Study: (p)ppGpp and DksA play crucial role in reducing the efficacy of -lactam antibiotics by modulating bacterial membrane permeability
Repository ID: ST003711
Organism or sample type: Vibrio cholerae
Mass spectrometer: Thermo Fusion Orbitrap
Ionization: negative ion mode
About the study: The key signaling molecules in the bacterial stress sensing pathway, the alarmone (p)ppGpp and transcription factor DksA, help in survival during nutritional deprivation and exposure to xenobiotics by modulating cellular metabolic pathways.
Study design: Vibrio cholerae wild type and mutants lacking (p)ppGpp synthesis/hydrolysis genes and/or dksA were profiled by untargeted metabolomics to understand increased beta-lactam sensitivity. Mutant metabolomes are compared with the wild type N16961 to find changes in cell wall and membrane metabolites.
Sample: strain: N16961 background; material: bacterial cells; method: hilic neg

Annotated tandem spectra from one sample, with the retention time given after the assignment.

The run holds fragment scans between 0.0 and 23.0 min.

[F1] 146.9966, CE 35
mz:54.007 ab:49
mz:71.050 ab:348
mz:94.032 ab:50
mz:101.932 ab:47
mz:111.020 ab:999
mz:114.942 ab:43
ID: The ion is C4H4ClN2O2-. Elutes at 113 s.
Peak formulas, by exact mass: m/z 111.020 C4H3N2O2-

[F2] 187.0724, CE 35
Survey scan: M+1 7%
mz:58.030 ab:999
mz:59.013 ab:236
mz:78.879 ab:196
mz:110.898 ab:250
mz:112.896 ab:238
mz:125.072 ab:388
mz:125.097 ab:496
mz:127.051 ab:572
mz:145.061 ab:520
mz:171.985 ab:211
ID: The ion is C7H11N2O4-. Class: Carboxylic acids and derivatives. Elutes at 186 s.
Peak formulas, by exact mass: m/z 58.030 C2H4NO-; m/z 59.013 C2H3O2-; m/z 125.072 C6H9N2O-; m/z 127.051 C5H7N2O2-; m/z 145.061 C5H9N2O3-

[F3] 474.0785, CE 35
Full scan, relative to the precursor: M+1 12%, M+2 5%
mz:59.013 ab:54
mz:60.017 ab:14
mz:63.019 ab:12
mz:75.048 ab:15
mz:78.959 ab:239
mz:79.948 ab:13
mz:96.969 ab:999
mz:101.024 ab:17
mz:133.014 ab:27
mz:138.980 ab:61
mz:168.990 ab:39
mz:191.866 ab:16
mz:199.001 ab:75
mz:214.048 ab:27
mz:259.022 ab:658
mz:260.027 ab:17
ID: The ion is best explained as C11H26NO15P2-. Elutes at 384 s.
Peak formulas, by exact mass: m/z 59.013 C2H3O2-; m/z 78.959 O3P-; m/z 96.969 H2O4P-; m/z 138.980 C2H4O5P-; m/z 199.001 C4H8O7P-; m/z 259.022 C6H12O9P-

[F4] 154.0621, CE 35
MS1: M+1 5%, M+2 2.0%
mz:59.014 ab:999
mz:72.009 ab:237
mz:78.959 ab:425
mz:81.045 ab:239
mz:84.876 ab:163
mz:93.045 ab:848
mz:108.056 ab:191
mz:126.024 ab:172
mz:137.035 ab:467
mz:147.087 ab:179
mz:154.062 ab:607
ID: The ion is C6H8N3O2-. Class: Carboxylic acids and derivatives. Elutes at 389 s.
Peak formulas, by exact mass: m/z 59.014 C2H3O2-; m/z 72.009 C2H2NO2-; m/z 81.045 C4H5N2-; m/z 93.045 C5H5N2-; m/z 108.056 C5H6N3-; m/z 137.035 C6H5N2O2-; m/z 154.062 C6H8N3O2- (precursor)

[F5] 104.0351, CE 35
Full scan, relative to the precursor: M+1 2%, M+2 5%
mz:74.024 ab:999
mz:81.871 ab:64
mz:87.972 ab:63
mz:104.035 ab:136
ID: C3H6NO3-; most likely C3H7NO3 as [M-H]-. No structure assigned. Elutes at 381 s.
Peak formulas, by exact mass: m/z 74.024 C2H4NO2-; m/z 104.035 C3H6NO3- (precursor)
Structure candidates for C3H7NO3 [M-H]-, most likely first: SERINE, NC(CO)C(=O)O (26%); none of these (74%)

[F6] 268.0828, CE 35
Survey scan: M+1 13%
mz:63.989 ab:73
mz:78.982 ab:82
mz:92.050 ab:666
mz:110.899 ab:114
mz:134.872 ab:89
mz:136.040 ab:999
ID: C12H14NO6-; most likely C12H15NO6 as [M-H]-. No structure assigned. Elutes at 130 s.
Peak formulas, by exact mass: m/z 92.050 C6H6N-; m/z 136.040 C7H6NO2-
Structure candidates for C12H15NO6 [M-H]-, most likely first: Nc1ccccc1C(=O)OC1OC(CO)C(O)C1O (22%); Benaxibine, O=C(O)c1ccc(NC2OCC(O)C(O)C2O)cc1 (12%); none of these (66%)

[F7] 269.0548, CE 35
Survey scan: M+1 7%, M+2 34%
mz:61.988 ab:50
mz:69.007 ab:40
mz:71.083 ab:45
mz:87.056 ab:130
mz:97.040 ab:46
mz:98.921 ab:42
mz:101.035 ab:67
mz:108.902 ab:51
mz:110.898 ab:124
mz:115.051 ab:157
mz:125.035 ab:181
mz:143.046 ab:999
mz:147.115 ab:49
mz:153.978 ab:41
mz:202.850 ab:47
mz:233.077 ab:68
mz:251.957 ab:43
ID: C8H14ClN2O6-; most likely C8H14N2O6 as [M+Cl]-. No structure assigned. Elutes at 248 s.
Peak formulas, by exact mass: m/z 87.056 C3H7N2O-; m/z 97.040 C4H5N2O-; m/z 101.035 C3H5N2O2-; m/z 115.051 C4H7N2O2-; m/z 125.035 C5H5N2O2-; m/z 143.046 C5H7N2O3-; m/z 233.077 C8H13N2O6-
Structure candidates for C8H14N2O6 [M+Cl]-, most likely first: O=CNCC(=O)NC1OC(CO)C(O)C1O (25%); O=CNCC(=O)NC1OCC(O)C(O)C1O (in silico) (10%); NC(=O)CN(C=O)C1OC(CO)C(O)C1O (6%); none of these (59%)

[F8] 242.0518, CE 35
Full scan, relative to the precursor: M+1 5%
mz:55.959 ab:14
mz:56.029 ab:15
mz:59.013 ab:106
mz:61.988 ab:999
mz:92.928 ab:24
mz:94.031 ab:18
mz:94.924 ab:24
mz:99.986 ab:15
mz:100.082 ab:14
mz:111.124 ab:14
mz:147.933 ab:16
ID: The ion is C6H12NO9-. Elutes at 331 s.
Peak formulas, by exact mass: m/z 59.013 C2H3O2-

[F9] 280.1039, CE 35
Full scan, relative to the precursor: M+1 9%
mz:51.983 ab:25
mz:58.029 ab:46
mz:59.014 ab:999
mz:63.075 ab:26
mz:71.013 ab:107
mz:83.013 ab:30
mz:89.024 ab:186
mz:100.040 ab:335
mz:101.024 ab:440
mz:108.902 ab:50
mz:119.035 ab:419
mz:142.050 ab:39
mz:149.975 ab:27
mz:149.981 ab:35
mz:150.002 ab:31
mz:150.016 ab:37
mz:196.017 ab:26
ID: The ion is C10H18NO8-. Elutes at 276 s.
Peak formulas, by exact mass: m/z 58.029 C2H4NO-; m/z 59.014 C2H3O2-; m/z 71.013 C3H3O2-; m/z 89.024 C3H5O3-; m/z 100.040 C4H6NO2-; m/z 101.024 C4H5O3-; m/z 119.035 C4H7O4-
